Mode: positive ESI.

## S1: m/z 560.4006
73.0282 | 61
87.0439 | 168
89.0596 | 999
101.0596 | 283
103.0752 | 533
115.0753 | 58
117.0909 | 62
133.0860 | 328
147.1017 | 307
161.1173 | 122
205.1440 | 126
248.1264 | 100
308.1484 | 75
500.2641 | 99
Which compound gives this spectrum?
C26H58NO11+; most likely C26H54O11 as [M+NH4]+. No structure assigned. Class: Organooxygen compounds. Confidence 0.95. Eluted at 6.5 min.
Peak assignments: m/z 73.0282 C3H5O2+; m/z 87.0439 C4H7O2+; m/z 89.0596 C4H9O2+; m/z 101.0596 C5H9O2+; m/z 103.0752 C5H11O2+; m/z 115.0753 C6H11O2+; m/z 117.0909 C6H13O2+; m/z 147.1017 C7H15O3+; m/z 161.1173 C8H17O3+; m/z 205.1440 C10H21O4+

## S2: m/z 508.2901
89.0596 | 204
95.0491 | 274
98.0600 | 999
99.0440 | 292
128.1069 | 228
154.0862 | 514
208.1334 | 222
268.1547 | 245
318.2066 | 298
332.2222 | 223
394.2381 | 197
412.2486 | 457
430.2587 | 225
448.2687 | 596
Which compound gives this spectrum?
C27H41NO8, [M+H]+: CC(=O)OC(C)C=CC(=O)NC1CC(C)C(CC=C(C)C=CC2OC(C)(O)CC3(CO3)C2O)OC1C or an isomer (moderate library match). Compound class: Lipids and lipid-like molecules / Fatty Acyls. Eluted at 6.8 min.
Peak assignments: m/z 95.0491 C6H7O+; m/z 98.0600 C5H8NO+; m/z 99.0440 C5H7O2+; m/z 128.1069 C7H14NO+; m/z 154.0862 C8H12NO2+; m/z 208.1334 C12H18NO2+; m/z 268.1547 C14H22NO4+; m/z 318.2066 C19H28NO3+; m/z 394.2381 C25H32NO3+; m/z 412.2486 C25H34NO4+ (loss of C2H8O4); m/z 430.2587 C25H36NO5+ (loss of C2H6O3); m/z 448.2687 C25H38NO6+ (loss of C2H4O2)

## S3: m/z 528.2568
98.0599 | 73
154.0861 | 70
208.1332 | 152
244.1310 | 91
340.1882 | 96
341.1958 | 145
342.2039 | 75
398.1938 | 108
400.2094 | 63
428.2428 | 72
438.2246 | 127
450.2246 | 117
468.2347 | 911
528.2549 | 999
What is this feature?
C27H39NNaO8+; most likely C27H39NO8 as [M+Na]+. No structure assigned. Confidence 1.00. Eluted at 6.5 min.
Peak assignments: m/z 98.0599 C5H8NO+; m/z 154.0861 C8H12NO2+; m/z 208.1332 C12H18NO2+; m/z 244.1310 C13H19NNaO2+; m/z 340.1882 C19H27NNaO3+; m/z 341.1958 C18H29O6+; m/z 342.2039 C19H29NNaO3+; m/z 398.1938 C21H29NNaO5+; m/z 400.2094 C21H31NNaO5+; m/z 428.2428 C25H34NO5+; m/z 438.2246 C24H33NNaO5+ (loss of C3H6O3); m/z 450.2246 C25H33NNaO5+ (loss of C2H6O3); m/z 468.2347 C25H35NNaO6+ (loss of C2H4O2); m/z 528.2549 C27H39NNaO8+ (precursor)

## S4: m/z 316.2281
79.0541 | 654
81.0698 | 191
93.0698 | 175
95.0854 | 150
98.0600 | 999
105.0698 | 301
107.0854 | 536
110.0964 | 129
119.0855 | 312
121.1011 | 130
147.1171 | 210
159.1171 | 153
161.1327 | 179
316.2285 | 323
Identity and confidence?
Ion formula probably C20H30NO2+. Confidence 0.72. Eluted at 6.9 min.
Peak assignments: m/z 79.0541 C6H7+; m/z 81.0698 C6H9+; m/z 93.0698 C7H9+; m/z 95.0854 C7H11+; m/z 98.0600 C5H8NO+; m/z 105.0698 C8H9+; m/z 107.0854 C8H11+; m/z 110.0964 C7H12N+; m/z 119.0855 C9H11+; m/z 121.1011 C9H13+; m/z 147.1171 C11H15+; m/z 159.1171 C12H15+; m/z 161.1327 C12H17+; m/z 316.2285 C20H30NO2+ (precursor)

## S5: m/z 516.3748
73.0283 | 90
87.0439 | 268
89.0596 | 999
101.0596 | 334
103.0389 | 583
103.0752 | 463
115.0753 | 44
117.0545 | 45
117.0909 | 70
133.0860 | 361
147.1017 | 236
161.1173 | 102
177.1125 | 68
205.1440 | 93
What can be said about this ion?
C24H54NO10+; most likely C24H50O10 as [M+NH4]+. No structure assigned. Class: Organooxygen compounds. Confidence 0.95. Eluted at 6.5 min.
Peak assignments: m/z 73.0283 C3H5O2+; m/z 87.0439 C4H7O2+; m/z 89.0596 C4H9O2+; m/z 101.0596 C5H9O2+; m/z 103.0389 C4H7O3+; m/z 103.0752 C5H11O2+; m/z 115.0753 C6H11O2+; m/z 117.0545 C5H9O3+; m/z 117.0909 C6H13O2+; m/z 147.1017 C7H15O3+; m/z 161.1173 C8H17O3+; m/z 177.1125 C8H17O4+; m/z 205.1440 C10H21O4+

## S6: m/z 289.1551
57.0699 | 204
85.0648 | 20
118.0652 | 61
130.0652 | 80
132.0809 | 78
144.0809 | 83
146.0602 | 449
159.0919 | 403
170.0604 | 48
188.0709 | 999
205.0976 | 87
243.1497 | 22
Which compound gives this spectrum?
Neutral formula C16H20N2O3 ([M+H]+); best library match Trp-C5:0, SMILES CCCCC(=O)NC(Cc1c[nH]c2ccccc12)C(=O)O. Regioisomers cannot be ruled out by MS2. Eluted at 6.5 min.
Peak assignments: m/z 57.0699 C4H9+ from *CCCC; m/z 85.0648 C5H9O+ from *C(=O)CCCC; m/z 118.0652 C8H8N+ from *c1c[nH]c2ccccc12; m/z 130.0652 C9H8N+ indolylmethyl (quinolinium); m/z 132.0809 C9H10N+ from *Cc1c[nH]c2ccccc12; m/z 144.0809 C10H10N+; m/z 146.0602 C9H8NO+; m/z 159.0919 C10H11N2+ tryptophan immonium; m/z 170.0604 C11H8NO+; m/z 188.0709 C11H10NO2+ from *C(Cc1c[nH]c2ccccc12)C(=O)O; m/z 205.0976 C11H13N2O2+ from *NC(Cc1c[nH]c2ccccc12)C(=O)O

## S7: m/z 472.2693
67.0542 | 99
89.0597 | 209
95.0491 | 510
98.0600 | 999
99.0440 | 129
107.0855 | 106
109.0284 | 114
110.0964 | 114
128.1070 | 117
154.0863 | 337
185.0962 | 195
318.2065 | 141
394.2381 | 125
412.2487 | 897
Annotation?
The ion is C27H38NO6+. Confidence 1.00. Eluted at 6.8 min.
Peak assignments: m/z 67.0542 C5H7+; m/z 95.0491 C6H7O+; m/z 98.0600 C5H8NO+; m/z 99.0440 C5H7O2+; m/z 107.0855 C8H11+; m/z 109.0284 C6H5O2+; m/z 110.0964 C7H12N+; m/z 128.1070 C7H14NO+; m/z 154.0863 C8H12NO2+; m/z 185.0962 C13H13O+; m/z 318.2065 C19H28NO3+; m/z 394.2381 C25H32NO3+ (loss of C2H6O3); m/z 412.2487 C25H34NO4+ (loss of C2H4O2)
Ranked candidates: 0.09 CC(=O)OC(C)C=CC(=O)NC1CC(C)C(CC=C(C)C=CC2OC(C)(O)CC3(CO3)C2O)OC1C as [M+H-2H2O]+; 0.08 C=C1CC2(CO2)C(O)C(C=CC(C)=CCC2OC(C)C(NC(=O)C=CC(C)OC(C)=O)CC2C)O1 as [M+H-H2O]+; 0.83 something else

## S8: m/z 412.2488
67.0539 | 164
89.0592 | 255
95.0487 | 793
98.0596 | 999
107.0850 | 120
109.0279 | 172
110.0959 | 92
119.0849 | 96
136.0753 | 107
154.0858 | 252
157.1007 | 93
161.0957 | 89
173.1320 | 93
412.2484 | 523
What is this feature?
The ion is C25H34NO4+. May be an in-source fragment. Confidence 0.98. Eluted at 6.8 min.
Peak assignments: m/z 67.0539 C5H7+; m/z 95.0487 C6H7O+; m/z 98.0596 C5H8NO+; m/z 107.0850 C8H11+; m/z 109.0279 C6H5O2+; m/z 110.0959 C7H12N+; m/z 119.0849 C9H11+; m/z 136.0753 C8H10NO+; m/z 154.0858 C8H12NO2+; m/z 157.1007 C12H13+; m/z 161.0957 C11H13O+; m/z 173.1320 C13H17+; m/z 412.2484 C25H34NO4+ (precursor)

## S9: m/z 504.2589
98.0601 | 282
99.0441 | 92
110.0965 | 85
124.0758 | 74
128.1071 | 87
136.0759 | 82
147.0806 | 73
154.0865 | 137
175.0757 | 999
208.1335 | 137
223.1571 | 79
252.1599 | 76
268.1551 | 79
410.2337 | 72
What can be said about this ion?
The ion is C27H38NO8+. Confidence 0.94. Eluted at 6.5 min.
Peak assignments: m/z 98.0601 C5H8NO+; m/z 99.0441 C5H7O2+; m/z 110.0965 C7H12N+; m/z 124.0758 C7H10NO+; m/z 128.1071 C7H14NO+; m/z 136.0759 C8H10NO+; m/z 147.0806 C10H11O+; m/z 154.0865 C8H12NO2+; m/z 175.0757 C11H11O2+; m/z 208.1335 C12H18NO2+; m/z 252.1599 C14H22NO3+; m/z 268.1551 C14H22NO4+

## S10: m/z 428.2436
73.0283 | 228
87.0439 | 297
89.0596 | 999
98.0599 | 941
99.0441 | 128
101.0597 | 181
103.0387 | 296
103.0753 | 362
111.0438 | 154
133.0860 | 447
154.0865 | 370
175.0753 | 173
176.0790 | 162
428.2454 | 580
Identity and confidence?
No confident match or formula. Eluted at 6.4 min.

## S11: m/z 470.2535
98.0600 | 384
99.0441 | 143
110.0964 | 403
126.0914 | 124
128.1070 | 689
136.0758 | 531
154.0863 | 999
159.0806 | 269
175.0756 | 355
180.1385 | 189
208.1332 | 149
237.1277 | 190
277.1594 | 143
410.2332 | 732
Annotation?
The ion is C27H36NO6+. Confidence 0.99. Eluted at 6.1 min.
Peak assignments: m/z 98.0600 C5H8NO+; m/z 99.0441 C5H7O2+; m/z 110.0964 C7H12N+; m/z 126.0914 C7H12NO+; m/z 128.1070 C7H14NO+; m/z 136.0758 C8H10NO+; m/z 154.0863 C8H12NO2+; m/z 159.0806 C11H11O+; m/z 175.0756 C11H11O2+; m/z 180.1385 C11H18NO+; m/z 208.1332 C12H18NO2+; m/z 237.1277 C17H17O+; m/z 277.1594 C20H21O+; m/z 410.2332 C25H32NO4+ (loss of C2H4O2)

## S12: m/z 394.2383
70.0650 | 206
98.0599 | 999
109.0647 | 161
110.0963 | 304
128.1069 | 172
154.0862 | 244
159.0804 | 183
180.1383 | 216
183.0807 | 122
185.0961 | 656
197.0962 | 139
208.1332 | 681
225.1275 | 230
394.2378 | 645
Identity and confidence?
The ion is C25H32NO3+. This ion alone may not settle the call. Confidence 0.94. Eluted at 6.7 min.
Peak assignments: m/z 70.0650 C4H8N+; m/z 98.0599 C5H8NO+; m/z 109.0647 C7H9O+; m/z 110.0963 C7H12N+; m/z 128.1069 C7H14NO+; m/z 154.0862 C8H12NO2+; m/z 159.0804 C11H11O+; m/z 180.1383 C11H18NO+; m/z 183.0807 C13H11O+; m/z 185.0961 C13H13O+; m/z 197.0962 C14H13O+; m/z 208.1332 C12H18NO2+; m/z 225.1275 C16H17O+; m/z 394.2378 C25H32NO3+ (precursor)

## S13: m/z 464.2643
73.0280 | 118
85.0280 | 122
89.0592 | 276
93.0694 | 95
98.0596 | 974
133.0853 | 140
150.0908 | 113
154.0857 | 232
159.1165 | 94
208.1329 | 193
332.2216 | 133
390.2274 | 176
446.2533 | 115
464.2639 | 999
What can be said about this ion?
The ion is C25H38NO7+. Confidence 0.99. Eluted at 6.4 min.
Peak assignments: m/z 73.0280 C3H5O2+; m/z 85.0280 C4H5O2+; m/z 93.0694 C7H9+; m/z 98.0596 C5H8NO+; m/z 150.0908 C9H12NO+; m/z 154.0857 C8H12NO2+; m/z 159.1165 C12H15+; m/z 208.1329 C12H18NO2+; m/z 332.2216 C20H30NO3+; m/z 390.2274 C22H32NO5+ (loss of C3H6O2); m/z 446.2533 C25H36NO6+ (loss of H2O); m/z 464.2639 C25H38NO7+ (precursor)

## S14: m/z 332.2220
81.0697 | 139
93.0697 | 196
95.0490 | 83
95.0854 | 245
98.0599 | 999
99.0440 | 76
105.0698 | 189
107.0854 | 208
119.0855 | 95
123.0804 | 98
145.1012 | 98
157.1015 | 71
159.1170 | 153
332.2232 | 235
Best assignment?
Level 3: related to the [M+H]+ ion of 21-hydroxyprogesterone64-85-7, CC12CCC(=O)C=C1CCC1C2CCC2(C)C(C(=O)CO)CCC12, with +N -CH (+0.9952 Da). So [M+H]+ of C20H29NO3. Treat the relationship as a lead only. Eluted at 6.4 min.
Peak assignments: m/z 81.0697 C6H9+; m/z 93.0697 C7H9+; m/z 95.0490 C6H7O+; m/z 95.0854 C7H11+; m/z 98.0599 C5H8NO+; m/z 105.0698 C8H9+; m/z 107.0854 C8H11+; m/z 119.0855 C9H11+; m/z 123.0804 C8H11O+; m/z 145.1012 C11H13+; m/z 157.1015 C12H13+; m/z 159.1170 C12H15+; m/z 332.2232 C20H30NO3+ (precursor)

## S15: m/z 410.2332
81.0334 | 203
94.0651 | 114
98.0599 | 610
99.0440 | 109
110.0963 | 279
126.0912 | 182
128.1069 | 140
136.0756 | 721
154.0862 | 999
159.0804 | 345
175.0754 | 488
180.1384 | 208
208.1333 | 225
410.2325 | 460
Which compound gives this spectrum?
Ion formula probably C25H32NO4+. May be an in-source fragment. Confidence 0.75. Eluted at 6.3 min.
Peak assignments: m/z 81.0334 C5H5O+; m/z 94.0651 C6H8N+; m/z 98.0599 C5H8NO+; m/z 99.0440 C5H7O2+; m/z 110.0963 C7H12N+; m/z 126.0912 C7H12NO+; m/z 128.1069 C7H14NO+; m/z 136.0756 C8H10NO+; m/z 154.0862 C8H12NO2+; m/z 159.0804 C11H11O+; m/z 175.0754 C11H11O2+; m/z 180.1384 C11H18NO+; m/z 208.1333 C12H18NO2+; m/z 410.2325 C25H32NO4+ (precursor)

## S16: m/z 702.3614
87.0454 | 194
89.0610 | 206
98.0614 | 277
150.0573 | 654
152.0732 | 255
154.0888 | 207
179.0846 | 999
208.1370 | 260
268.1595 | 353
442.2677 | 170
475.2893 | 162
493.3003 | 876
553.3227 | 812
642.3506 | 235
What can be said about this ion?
No confident match or formula. Eluted at 6.6 min.

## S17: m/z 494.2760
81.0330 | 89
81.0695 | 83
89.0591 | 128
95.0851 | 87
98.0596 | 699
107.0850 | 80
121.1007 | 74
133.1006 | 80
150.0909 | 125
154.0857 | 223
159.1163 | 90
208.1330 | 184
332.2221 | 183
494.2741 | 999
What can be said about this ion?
The ion is C26H40NO8+. Confidence 0.95. Eluted at 6.4 min.
Peak assignments: m/z 81.0330 C5H5O+; m/z 81.0695 C6H9+; m/z 89.0591 C4H9O2+; m/z 95.0851 C7H11+; m/z 98.0596 C5H8NO+; m/z 107.0850 C8H11+; m/z 121.1007 C9H13+; m/z 150.0909 C9H12NO+; m/z 154.0857 C8H12NO2+; m/z 159.1163 C12H15+; m/z 208.1330 C12H18NO2+; m/z 332.2221 C20H30NO3+; m/z 494.2741 C26H40NO8+ (precursor)

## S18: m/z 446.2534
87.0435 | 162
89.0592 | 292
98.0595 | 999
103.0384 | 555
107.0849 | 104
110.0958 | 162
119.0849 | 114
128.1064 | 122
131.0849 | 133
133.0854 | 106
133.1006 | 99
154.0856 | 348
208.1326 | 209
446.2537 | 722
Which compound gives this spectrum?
The ion is C25H36NO6+. Confidence 0.99. Eluted at 6.6 min.
Peak assignments: m/z 87.0435 C4H7O2+; m/z 98.0595 C5H8NO+; m/z 103.0384 C4H7O3+; m/z 107.0849 C8H11+; m/z 110.0958 C7H12N+; m/z 119.0849 C9H11+; m/z 128.1064 C7H14NO+; m/z 131.0849 C10H11+; m/z 154.0856 C8H12NO2+; m/z 208.1326 C12H18NO2+; m/z 446.2537 C25H36NO6+ (precursor)

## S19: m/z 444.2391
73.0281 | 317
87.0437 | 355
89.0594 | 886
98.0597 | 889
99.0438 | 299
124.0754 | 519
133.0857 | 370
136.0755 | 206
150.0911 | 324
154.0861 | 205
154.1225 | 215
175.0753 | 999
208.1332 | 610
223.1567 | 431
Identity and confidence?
The ion is C25H34NO6+. Confidence 0.93. Eluted at 6.4 min.
Peak assignments: m/z 73.0281 C3H5O2+; m/z 87.0437 C4H7O2+; m/z 98.0597 C5H8NO+; m/z 99.0438 C5H7O2+; m/z 124.0754 C7H10NO+; m/z 136.0755 C8H10NO+; m/z 150.0911 C9H12NO+; m/z 154.0861 C8H12NO2+; m/z 154.1225 C9H16NO+; m/z 175.0753 C11H11O2+; m/z 208.1332 C12H18NO2+; m/z 223.1567 C13H21NO2+•

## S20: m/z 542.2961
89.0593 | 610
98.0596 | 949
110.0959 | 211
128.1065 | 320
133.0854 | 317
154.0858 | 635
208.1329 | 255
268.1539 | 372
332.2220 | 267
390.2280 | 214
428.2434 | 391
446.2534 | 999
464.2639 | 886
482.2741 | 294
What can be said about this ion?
The ion is C27H44NO10+. Confidence 1.00. Eluted at 6.4 min.
Peak assignments: m/z 89.0593 C4H9O2+; m/z 98.0596 C5H8NO+; m/z 110.0959 C7H12N+; m/z 128.1065 C7H14NO+; m/z 154.0858 C8H12NO2+; m/z 208.1329 C12H18NO2+; m/z 268.1539 C14H22NO4+; m/z 332.2220 C20H30NO3+; m/z 390.2280 C22H32NO5+; m/z 428.2434 C25H34NO5+; m/z 446.2534 C25H36NO6+ (loss of C2H8O4); m/z 464.2639 C25H38NO7+ (loss of C2H6O3); m/z 482.2741 C25H40NO8+ (loss of C2H4O2)

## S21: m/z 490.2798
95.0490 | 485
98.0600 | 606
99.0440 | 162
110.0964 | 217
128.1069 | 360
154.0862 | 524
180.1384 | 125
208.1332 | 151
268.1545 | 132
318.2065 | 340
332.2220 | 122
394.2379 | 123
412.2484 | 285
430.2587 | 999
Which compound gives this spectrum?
The ion is C27H40NO7+. Confidence 1.00. Eluted at 6.8 min.
Peak assignments: m/z 95.0490 C6H7O+; m/z 98.0600 C5H8NO+; m/z 99.0440 C5H7O2+; m/z 110.0964 C7H12N+; m/z 128.1069 C7H14NO+; m/z 154.0862 C8H12NO2+; m/z 180.1384 C11H18NO+; m/z 208.1332 C12H18NO2+; m/z 268.1545 C14H22NO4+; m/z 318.2065 C19H28NO3+; m/z 332.2220 C20H30NO3+; m/z 394.2379 C25H32NO3+ (loss of C2H8O4); m/z 412.2484 C25H34NO4+ (loss of C2H6O3); m/z 430.2587 C25H36NO5+ (loss of C2H4O2)

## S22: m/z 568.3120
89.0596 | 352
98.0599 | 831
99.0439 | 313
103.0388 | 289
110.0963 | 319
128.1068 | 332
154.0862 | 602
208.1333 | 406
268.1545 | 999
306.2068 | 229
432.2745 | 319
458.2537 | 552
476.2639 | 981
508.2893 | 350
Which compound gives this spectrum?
The ion is C29H46NO10+. Confidence 1.00. Eluted at 6.7 min.
Peak assignments: m/z 89.0596 C4H9O2+; m/z 98.0599 C5H8NO+; m/z 99.0439 C5H7O2+; m/z 103.0388 C4H7O3+; m/z 110.0963 C7H12N+; m/z 128.1068 C7H14NO+; m/z 154.0862 C8H12NO2+; m/z 208.1333 C12H18NO2+; m/z 268.1545 C14H22NO4+; m/z 306.2068 C18H28NO3+; m/z 432.2745 C25H38NO5+; m/z 458.2537 C26H36NO6+; m/z 476.2639 C26H38NO7+ (loss of C3H8O3); m/z 508.2893 C27H42NO8+ (loss of C2H4O2)

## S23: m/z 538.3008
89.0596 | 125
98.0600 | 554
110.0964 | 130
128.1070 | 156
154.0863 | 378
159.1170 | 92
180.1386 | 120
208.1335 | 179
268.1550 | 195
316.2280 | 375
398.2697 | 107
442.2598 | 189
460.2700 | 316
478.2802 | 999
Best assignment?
C28H44NO9+; most likely C28H43NO9 as [M+H]+. No structure assigned. Confidence 0.95. Eluted at 6.7 min.
Peak assignments: m/z 89.0596 C4H9O2+; m/z 98.0600 C5H8NO+; m/z 110.0964 C7H12N+; m/z 128.1070 C7H14NO+; m/z 154.0863 C8H12NO2+; m/z 159.1170 C12H15+; m/z 180.1386 C11H18NO+; m/z 208.1335 C12H18NO2+; m/z 268.1550 C14H22NO4+; m/z 398.2697 C25H36NO3+; m/z 442.2598 C26H36NO5+ (loss of C2H8O4); m/z 460.2700 C26H38NO6+ (loss of C2H6O3); m/z 478.2802 C26H40NO7+ (loss of C2H4O2)
Ranked candidates for C28H43NO9 [M+H]+: 0.06 CC(=O)OC(C)C=CC(=O)NC1CC(C)C(CC=C(C)C=CC2CC(O)(CO)CC(CC(=O)O)O2)OC1C (in silico); 0.06 CCC(=O)OC(C)C=CC(=O)NC1CC(C)C(CC=C(C)C=CC2OC(C)(O)C(O)C3(CO3)C2O)OC1C; 0.04 CC(=O)OC(C)C=CC(=O)NC1CC(C)C(CC=C(C)C=CC2OC(CC(=O)O)CC(CO)C2O)OC1C; 0.84 something else

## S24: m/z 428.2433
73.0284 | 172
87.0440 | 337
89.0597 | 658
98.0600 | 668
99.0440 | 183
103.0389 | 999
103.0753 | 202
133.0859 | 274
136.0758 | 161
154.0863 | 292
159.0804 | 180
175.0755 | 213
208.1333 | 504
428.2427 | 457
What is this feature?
The ion is C25H34NO5+. Confidence 0.99. Eluted at 6.3 min.
Peak assignments: m/z 73.0284 C3H5O2+; m/z 87.0440 C4H7O2+; m/z 98.0600 C5H8NO+; m/z 99.0440 C5H7O2+; m/z 103.0389 C4H7O3+; m/z 103.0753 C5H11O2+; m/z 136.0758 C8H10NO+; m/z 154.0863 C8H12NO2+; m/z 159.0804 C11H11O+; m/z 175.0755 C11H11O2+; m/z 208.1333 C12H18NO2+; m/z 428.2427 C25H34NO5+ (precursor)

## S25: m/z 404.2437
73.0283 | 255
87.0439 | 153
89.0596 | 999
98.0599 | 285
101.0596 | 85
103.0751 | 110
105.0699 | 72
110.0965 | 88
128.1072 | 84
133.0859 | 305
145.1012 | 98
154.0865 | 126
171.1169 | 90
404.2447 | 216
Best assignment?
Ion formula probably C23H34NO5+. Confidence 0.78. Eluted at 6.8 min.
Peak assignments: m/z 73.0283 C3H5O2+; m/z 87.0439 C4H7O2+; m/z 98.0599 C5H8NO+; m/z 101.0596 C5H9O2+; m/z 103.0751 C5H11O2+; m/z 105.0699 C8H9+; m/z 110.0965 C7H12N+; m/z 128.1072 C7H14NO+; m/z 145.1012 C11H13+; m/z 154.0865 C8H12NO2+; m/z 171.1169 C13H15+; m/z 404.2447 C23H34NO5+ (precursor)

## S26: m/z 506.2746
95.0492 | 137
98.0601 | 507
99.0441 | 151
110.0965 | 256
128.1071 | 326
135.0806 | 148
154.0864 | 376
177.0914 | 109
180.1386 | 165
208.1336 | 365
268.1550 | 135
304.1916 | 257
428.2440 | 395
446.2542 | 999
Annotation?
C27H40NO8+; most likely C27H39NO8 as [M+H]+. No structure assigned. Class: Fatty Acyls. Confidence 0.80. Eluted at 6.3 min.
Peak assignments: m/z 95.0492 C6H7O+; m/z 98.0601 C5H8NO+; m/z 99.0441 C5H7O2+; m/z 110.0965 C7H12N+; m/z 128.1071 C7H14NO+; m/z 135.0806 C9H11O+; m/z 154.0864 C8H12NO2+; m/z 177.0914 C11H13O2+; m/z 180.1386 C11H18NO+; m/z 208.1336 C12H18NO2+; m/z 268.1550 C14H22NO4+; m/z 428.2440 C25H34NO5+ (loss of C2H6O3); m/z 446.2542 C25H36NO6+ (loss of C2H4O2)

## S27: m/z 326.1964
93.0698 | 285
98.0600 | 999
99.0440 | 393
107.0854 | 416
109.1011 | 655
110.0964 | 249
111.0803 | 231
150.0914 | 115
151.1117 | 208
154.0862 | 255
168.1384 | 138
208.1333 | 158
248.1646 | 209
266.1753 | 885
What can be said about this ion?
The ion is C17H28NO5+. Confidence 0.99. Eluted at 6.5 min.
Peak assignments: m/z 93.0698 C7H9+; m/z 98.0600 C5H8NO+; m/z 99.0440 C5H7O2+; m/z 107.0854 C8H11+; m/z 109.1011 C8H13+; m/z 110.0964 C7H12N+; m/z 111.0803 C7H11O+; m/z 150.0914 C9H12NO+; m/z 151.1117 C10H15O+; m/z 154.0862 C8H12NO2+; m/z 168.1384 C10H18NO+; m/z 208.1333 C12H18NO2+; m/z 248.1646 C15H22NO2+ (loss of C2H6O3); m/z 266.1753 C15H24NO3+ (loss of C2H4O2)

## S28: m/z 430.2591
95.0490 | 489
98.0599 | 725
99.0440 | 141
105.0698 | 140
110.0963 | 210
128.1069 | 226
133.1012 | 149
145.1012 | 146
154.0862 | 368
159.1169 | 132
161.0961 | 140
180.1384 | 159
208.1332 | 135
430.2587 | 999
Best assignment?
The ion is C25H36NO5+. Confidence 1.00. Eluted at 6.8 min.
Peak assignments: m/z 95.0490 C6H7O+; m/z 98.0599 C5H8NO+; m/z 99.0440 C5H7O2+; m/z 105.0698 C8H9+; m/z 110.0963 C7H12N+; m/z 128.1069 C7H14NO+; m/z 145.1012 C11H13+; m/z 154.0862 C8H12NO2+; m/z 159.1169 C12H15+; m/z 161.0961 C11H13O+; m/z 180.1384 C11H18NO+; m/z 208.1332 C12H18NO2+; m/z 430.2587 C25H36NO5+ (precursor)

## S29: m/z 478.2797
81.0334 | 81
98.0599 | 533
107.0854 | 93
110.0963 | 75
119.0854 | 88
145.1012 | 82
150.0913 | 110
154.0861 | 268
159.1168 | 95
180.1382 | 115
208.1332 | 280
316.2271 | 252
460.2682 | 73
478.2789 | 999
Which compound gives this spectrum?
The ion is C26H40NO7+. Confidence 0.99. Eluted at 6.8 min.
Peak assignments: m/z 81.0334 C5H5O+; m/z 98.0599 C5H8NO+; m/z 107.0854 C8H11+; m/z 110.0963 C7H12N+; m/z 119.0854 C9H11+; m/z 145.1012 C11H13+; m/z 150.0913 C9H12NO+; m/z 154.0861 C8H12NO2+; m/z 159.1168 C12H15+; m/z 180.1382 C11H18NO+; m/z 208.1332 C12H18NO2+; m/z 316.2271 C20H30NO2+; m/z 460.2682 C26H38NO6+ (loss of H2O); m/z 478.2789 C26H40NO7+ (precursor)

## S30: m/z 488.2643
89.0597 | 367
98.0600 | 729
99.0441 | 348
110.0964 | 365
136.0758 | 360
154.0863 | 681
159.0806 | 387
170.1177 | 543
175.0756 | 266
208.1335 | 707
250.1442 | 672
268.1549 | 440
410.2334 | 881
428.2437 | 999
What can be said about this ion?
The ion is C27H38NO7+. Confidence 1.00. Eluted at 6.1 min.
Peak assignments: m/z 98.0600 C5H8NO+; m/z 99.0441 C5H7O2+; m/z 110.0964 C7H12N+; m/z 136.0758 C8H10NO+; m/z 154.0863 C8H12NO2+; m/z 159.0806 C11H11O+; m/z 170.1177 C9H16NO2+; m/z 175.0756 C11H11O2+; m/z 208.1335 C12H18NO2+; m/z 250.1442 C14H20NO3+; m/z 268.1549 C14H22NO4+; m/z 410.2334 C25H32NO4+ (loss of C2H6O3); m/z 428.2437 C25H34NO5+ (loss of C2H4O2)

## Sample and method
Organism: Burkholderia
MS platform: Orbitrap ID-X
Sample: extract: XAD resin; method: Orbitrap ID-X LC-MS/MS; medium: M9
Dataset: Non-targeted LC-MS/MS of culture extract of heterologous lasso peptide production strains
